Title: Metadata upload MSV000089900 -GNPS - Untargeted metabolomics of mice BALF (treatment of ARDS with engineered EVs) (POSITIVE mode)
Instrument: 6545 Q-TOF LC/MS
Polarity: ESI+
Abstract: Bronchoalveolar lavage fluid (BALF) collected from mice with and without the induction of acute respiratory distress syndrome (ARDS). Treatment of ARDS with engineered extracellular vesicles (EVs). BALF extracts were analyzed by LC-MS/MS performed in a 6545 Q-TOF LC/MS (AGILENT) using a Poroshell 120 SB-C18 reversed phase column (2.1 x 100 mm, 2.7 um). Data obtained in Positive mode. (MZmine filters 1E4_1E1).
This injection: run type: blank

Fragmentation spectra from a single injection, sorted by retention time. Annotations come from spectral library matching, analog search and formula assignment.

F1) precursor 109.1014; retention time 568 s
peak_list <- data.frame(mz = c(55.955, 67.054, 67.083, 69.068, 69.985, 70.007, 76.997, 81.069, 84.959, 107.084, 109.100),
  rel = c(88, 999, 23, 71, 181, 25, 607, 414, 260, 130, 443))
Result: Ion formula C8H13+; adduct and structure open. (p = 0.96)

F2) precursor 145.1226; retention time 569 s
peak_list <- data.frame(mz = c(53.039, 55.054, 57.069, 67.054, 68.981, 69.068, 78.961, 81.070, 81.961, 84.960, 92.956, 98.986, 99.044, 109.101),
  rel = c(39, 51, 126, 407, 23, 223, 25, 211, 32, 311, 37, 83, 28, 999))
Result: Ion C8H17O2+, likely [M+H]+ of C8H16O2; structure open. (p = 0.92)

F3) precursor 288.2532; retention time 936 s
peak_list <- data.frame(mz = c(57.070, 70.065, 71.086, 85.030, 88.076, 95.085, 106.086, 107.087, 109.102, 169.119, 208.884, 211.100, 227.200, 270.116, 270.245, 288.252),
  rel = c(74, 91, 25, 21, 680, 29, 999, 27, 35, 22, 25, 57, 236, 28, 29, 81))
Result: Putatively Lauryl diethanolamide (C16H33NO3, [M+H]+): CCCCCCCCCCCC(=O)N(CCO)CCO Branching and double-bond position are not determined by this spectrum.

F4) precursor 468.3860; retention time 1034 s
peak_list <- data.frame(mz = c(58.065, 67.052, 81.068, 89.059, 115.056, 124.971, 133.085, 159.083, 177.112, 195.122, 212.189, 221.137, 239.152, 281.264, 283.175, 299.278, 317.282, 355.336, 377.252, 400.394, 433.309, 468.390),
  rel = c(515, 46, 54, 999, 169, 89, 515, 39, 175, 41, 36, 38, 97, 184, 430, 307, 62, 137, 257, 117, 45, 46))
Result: Ion formula C24H54NO7+; adduct and structure open. Class: Organooxygen compounds. (p = 0.95)
